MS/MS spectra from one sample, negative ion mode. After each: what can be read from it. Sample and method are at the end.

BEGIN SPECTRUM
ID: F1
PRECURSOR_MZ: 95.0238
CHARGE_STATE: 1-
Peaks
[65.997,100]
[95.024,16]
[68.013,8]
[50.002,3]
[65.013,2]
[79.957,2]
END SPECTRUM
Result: Assigned ions: 68.013 C3H2NO-, 65.997 C3NO-. Best ion formula, uncertain: C4H3N2O-. tR 62 s. CE 30.

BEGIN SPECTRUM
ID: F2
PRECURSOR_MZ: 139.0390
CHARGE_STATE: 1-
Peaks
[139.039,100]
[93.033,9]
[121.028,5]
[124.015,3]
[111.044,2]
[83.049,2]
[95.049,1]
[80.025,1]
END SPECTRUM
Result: Main product ions: 121.028 C7H5O2-, 93.033 C6H5O-. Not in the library, but it fragments like P-Anisic acid (COc1ccc(C(=O)O)cc1) offset by -12.0000 = -C. So [M-H]- of C7H8O3. Treat the relationship as a lead only. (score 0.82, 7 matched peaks). tR 77 s. CE 30.

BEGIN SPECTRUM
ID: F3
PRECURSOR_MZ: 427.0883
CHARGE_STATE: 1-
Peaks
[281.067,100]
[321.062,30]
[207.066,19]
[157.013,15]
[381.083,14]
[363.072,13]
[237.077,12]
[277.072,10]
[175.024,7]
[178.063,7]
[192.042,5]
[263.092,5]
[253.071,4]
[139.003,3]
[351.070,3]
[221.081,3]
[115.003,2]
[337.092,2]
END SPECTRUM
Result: Composition C18H19O12-; not identified further. Another ion of the same compound would help confirm this. tR 80 s. CE 30.

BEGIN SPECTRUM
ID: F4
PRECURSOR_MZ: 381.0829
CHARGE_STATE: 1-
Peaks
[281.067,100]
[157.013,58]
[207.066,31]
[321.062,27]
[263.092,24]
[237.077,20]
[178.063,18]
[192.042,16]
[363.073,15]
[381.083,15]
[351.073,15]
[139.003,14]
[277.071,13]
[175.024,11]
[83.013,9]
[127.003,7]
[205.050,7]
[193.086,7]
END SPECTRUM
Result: Main product ions: 281.067 C13H13O7-, 157.013 C6H5O5-. Composition C17H17O10-; not identified further. tR 80 s. CE 30.

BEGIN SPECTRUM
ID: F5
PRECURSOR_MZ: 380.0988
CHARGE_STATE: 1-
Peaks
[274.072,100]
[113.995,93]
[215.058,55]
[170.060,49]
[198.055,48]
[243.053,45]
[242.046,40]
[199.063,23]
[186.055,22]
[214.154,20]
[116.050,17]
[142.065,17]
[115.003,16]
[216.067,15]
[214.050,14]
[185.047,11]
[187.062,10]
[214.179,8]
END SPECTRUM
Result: Composition C17H18NO9-; not identified further. Another ion of the same compound would help confirm this. tR 81 s. CE 30.

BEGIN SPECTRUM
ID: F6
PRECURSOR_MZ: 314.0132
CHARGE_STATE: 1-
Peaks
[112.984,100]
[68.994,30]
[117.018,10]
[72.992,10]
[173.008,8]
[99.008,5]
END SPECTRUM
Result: Unassigned. tR 82 s. CE 30.

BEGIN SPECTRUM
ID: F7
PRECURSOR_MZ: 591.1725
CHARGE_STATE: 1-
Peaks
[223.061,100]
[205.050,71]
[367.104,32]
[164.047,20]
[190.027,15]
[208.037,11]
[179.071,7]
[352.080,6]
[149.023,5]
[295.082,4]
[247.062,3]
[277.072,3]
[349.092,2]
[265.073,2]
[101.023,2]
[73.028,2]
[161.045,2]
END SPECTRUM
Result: Fragment formulas: 223.061 C11H11O5-, 205.050 C11H9O4-, 179.071 C10H11O3-, 149.023 C8H5O3-. Composition C28H31O14-; not identified further. Class: Cinnamic acids and derivatives. tR 86 s. CE 30.

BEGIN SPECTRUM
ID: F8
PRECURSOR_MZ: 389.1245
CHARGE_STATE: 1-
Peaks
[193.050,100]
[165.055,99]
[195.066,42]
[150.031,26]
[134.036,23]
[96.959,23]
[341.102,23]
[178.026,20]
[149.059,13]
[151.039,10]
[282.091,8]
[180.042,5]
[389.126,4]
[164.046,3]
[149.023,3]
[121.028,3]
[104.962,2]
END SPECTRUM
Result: Fragments: 341.102 C19H17O6-, 195.066 C10H11O4-, 193.050 C10H9O4-, 165.055 C9H9O3-, 151.039 C8H7O3-, 149.059 C9H9O2-. Level 3: related to the [M-H]- ion of 3-methoxy-4-[2-methoxy-4-(1,2,3-trihydroxypropyl)phenoxy]benzoic acid, COc1cc(C(=O)O)ccc1Oc1ccc(C(O)C(O)CO)cc1OC, with +C2H2 (+26.0157 Da). So [M-H]- of C20H22O8. Suggests C2H2 more (two carbons and a double bond). Treat the relationship as a lead only. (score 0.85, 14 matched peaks). tR 108 s. CE 30.

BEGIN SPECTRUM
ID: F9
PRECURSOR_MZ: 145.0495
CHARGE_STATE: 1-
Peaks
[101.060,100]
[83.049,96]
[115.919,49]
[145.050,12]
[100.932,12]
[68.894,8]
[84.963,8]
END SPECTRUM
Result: Assigned ions: 101.060 C5H9O2-, 83.049 C5H7O-. Composition C6H9O4-; not identified further. Class: Fatty Acyls. tR 122 s. CE 30.

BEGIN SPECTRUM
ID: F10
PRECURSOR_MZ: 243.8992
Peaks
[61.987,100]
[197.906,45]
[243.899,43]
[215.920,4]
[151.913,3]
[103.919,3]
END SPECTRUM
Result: Not annotated. tR 135 s. CE 30.

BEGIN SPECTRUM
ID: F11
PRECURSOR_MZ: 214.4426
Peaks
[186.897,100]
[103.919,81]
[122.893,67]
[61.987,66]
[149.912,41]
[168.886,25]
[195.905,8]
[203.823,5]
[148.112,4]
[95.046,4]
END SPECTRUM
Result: Unassigned. tR 150 s. CE 30.

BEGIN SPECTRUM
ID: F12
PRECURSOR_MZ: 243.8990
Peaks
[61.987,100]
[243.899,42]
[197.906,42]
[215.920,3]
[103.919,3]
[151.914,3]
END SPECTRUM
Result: No annotation. tR 152 s. CE 30.

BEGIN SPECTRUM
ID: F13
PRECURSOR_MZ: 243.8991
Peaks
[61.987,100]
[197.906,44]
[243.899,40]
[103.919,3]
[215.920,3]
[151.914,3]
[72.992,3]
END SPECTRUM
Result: No confident match or formula. tR 156 s. CE 30.

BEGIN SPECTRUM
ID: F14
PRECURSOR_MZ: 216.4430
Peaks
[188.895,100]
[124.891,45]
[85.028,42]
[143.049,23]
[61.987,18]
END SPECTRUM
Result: No annotation. tR 186 s. CE 30.

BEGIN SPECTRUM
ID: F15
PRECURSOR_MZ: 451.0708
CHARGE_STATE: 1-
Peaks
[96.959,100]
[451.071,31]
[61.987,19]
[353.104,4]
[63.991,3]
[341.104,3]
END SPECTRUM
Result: Composition C20H19O10S-; not identified further. tR 201 s. CE 30.

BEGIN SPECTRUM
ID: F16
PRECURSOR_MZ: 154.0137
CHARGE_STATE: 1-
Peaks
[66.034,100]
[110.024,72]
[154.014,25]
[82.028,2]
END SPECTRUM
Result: Ion C6H4NO4-, likely [M-H]- of C6H5NO4; structure open. tR 207 s. CE 30.
Candidates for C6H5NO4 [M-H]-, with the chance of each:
- Citrazinic acid, O=C(O)c1cc(O)[nH]c(=O)c1 (0.14)
- O=C(O)C1=CC(O)C(=O)N=C1 (in silico) (0.03)
- something else (0.83)

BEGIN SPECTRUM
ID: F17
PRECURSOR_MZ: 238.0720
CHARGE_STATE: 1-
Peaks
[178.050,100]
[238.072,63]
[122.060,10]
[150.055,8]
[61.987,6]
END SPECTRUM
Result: Precursor ion composition C11H12NO5-; no structure assigned. tR 214 s. CE 30.

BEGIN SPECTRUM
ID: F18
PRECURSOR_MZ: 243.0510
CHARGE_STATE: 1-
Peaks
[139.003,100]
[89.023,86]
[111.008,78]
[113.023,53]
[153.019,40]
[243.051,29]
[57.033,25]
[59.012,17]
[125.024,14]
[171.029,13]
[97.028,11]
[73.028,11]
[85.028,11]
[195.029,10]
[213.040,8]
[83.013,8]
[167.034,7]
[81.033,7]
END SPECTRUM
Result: Fragment formulas: 111.008 C5H3O3-, 89.023 C3H5O3-. Ion C10H11O7-, likely [M-H]- of C10H12O7; structure open. tR 248 s. CE 30.

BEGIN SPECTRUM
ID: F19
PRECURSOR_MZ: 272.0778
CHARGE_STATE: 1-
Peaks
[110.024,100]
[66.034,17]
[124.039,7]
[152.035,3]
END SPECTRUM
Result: Fragments: 124.039 C6H6NO2-, 110.024 C5H4NO2-, 66.034 C4H4N-. Ion C11H14NO7-, likely [M-H]- of C11H15NO7; structure open. tR 249 s. CE 30.
Candidates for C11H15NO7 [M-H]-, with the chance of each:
- O=C(OC1OC(CO)C(O)C(O)C1O)c1ccc[nH]1 (0.35)
- something else (0.65)

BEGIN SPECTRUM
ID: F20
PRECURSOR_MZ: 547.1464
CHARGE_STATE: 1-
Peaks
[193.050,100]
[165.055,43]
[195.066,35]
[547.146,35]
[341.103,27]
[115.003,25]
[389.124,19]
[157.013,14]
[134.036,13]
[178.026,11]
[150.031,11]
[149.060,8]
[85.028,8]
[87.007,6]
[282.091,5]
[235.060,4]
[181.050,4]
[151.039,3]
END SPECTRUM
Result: Assigned ions: 195.066 C10H11O4-, 193.050 C10H9O4-, 165.055 C9H9O3-. Ion C26H27O13-, likely [M-H]- of C26H28O13; structure open. tR 260 s. CE 30.

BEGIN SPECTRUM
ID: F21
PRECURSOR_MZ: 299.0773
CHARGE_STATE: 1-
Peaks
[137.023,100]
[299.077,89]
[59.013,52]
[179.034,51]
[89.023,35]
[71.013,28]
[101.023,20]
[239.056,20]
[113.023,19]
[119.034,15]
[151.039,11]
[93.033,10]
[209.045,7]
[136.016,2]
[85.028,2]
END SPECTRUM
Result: Fragment formulas: 179.034 C9H7O4-, 137.023 C7H5O3-, 89.023 C3H5O3-, 59.013 C2H3O2-. Composition C13H15O8-; not identified further. tR 272 s. CE 30.

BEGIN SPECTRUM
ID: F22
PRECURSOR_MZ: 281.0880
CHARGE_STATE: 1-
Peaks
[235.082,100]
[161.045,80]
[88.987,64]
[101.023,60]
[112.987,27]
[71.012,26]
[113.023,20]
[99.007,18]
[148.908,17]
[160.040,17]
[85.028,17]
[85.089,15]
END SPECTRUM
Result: Main product ions: 235.082 C9H15O7-, 161.045 C6H9O5-, 112.987 C4HO4-, 101.023 C4H5O3-, 88.987 C2HO4-, 71.012 C3H3O2-. Composition C10H17O9-; not identified further. tR 282 s. CE 30.

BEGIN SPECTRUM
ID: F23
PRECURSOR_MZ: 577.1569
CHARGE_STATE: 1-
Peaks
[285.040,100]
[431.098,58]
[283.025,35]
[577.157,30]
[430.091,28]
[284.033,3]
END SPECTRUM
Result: Fragment formulas: 431.098 C21H19O10-, 285.040 C15H9O6-. [M-H]-, C27H30O14, CC1OC(Oc2cc(O)c3c(=O)c(OC4OC(C)C(O)C(O)C4O)c(-c4ccc(O)cc4)oc3c2)C(O)C(O)C1O, Kaempferitrin [level 2] Isomers are not excluded. (Phenylpropanoids and polyketides / Flavonoids). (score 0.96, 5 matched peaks). tR 306 s. CE 30.

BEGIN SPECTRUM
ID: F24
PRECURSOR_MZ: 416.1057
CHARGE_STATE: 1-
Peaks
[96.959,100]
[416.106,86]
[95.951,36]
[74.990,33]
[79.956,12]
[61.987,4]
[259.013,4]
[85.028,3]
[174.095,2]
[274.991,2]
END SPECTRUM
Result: Peaks explained: 96.959 HO4S-, 74.990 C2H3OS-. Ion C14H26NO9S2-, likely [M-H]- of C14H27NO9S2; structure open. tR 306 s. CE 30.
Candidates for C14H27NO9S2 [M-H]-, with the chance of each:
- CC(C)CCCCC(=NOS(=O)(=O)O)SC1OC(CO)C(O)C(O)C1O (0.30)
- CCC(C)CCCC(=NOS(=O)(=O)O)SC1OC(CO)C(O)C(O)C1O (in silico) (0.04)
- CCCCCCCC(=NOS(=O)(=O)O)SC1OC(CO)C(O)C(O)C1O (in silico) (0.04)
- something else (0.62)

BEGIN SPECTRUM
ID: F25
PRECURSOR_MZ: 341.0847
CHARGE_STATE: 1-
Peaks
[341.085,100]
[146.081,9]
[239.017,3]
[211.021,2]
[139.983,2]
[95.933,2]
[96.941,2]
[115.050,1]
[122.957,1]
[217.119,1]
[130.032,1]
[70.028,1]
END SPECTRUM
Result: Peaks explained: 239.017 C6H11N2O4S2-, 211.021 C5H11N2O3S2-, 146.081 C6H12NO3-, 139.983 C2H6NO2S2-. Ion C11H21N2O6S2-, likely [M-H]- of C11H22N2O6S2; structure open. tR 312 s. CE 30.
Candidates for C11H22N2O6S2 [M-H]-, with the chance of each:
- CC(C)(CO)C(O)C(=O)NCCC(=O)NCCS(=O)(=O)S (in silico) (0.12)
- something else (0.88)

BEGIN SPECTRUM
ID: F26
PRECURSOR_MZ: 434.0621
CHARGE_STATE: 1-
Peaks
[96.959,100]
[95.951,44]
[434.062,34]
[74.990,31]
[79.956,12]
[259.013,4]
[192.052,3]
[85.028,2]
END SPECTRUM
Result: Fragments: 96.959 HO4S-, 74.990 C2H3OS-. Composition C13H24NO9S3-; not identified further. Class: Organooxygen compounds. tR 332 s. CE 30.

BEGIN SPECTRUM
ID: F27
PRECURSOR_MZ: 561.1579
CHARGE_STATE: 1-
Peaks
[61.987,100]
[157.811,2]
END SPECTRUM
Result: Unassigned. tR 342 s. CE 30.

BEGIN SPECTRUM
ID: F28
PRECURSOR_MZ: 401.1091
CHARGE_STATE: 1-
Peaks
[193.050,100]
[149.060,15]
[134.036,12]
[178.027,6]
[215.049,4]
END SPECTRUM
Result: Assigned ions: 193.050 C10H9O4-, 149.060 C9H9O2-. Composition C17H21O11-; not identified further. tR 342 s. CE 30.

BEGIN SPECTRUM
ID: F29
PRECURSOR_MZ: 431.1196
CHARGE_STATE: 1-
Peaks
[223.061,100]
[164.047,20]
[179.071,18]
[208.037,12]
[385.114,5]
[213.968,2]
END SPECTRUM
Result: Assigned ions: 385.114 C17H21O10-, 223.061 C11H11O5-, 179.071 C10H11O3-. Composition C18H23O12-; not identified further. Class: Organooxygen compounds. tR 348 s. CE 30.

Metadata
Species: Arabidopsis thaliana
MS platform: Thermo Q Exactive HF hybrid Orbitrap
Method: HILIC amide, negative mode
Material: plant tissue
Project: Arabidopsis Nit1 knockout metabolomics
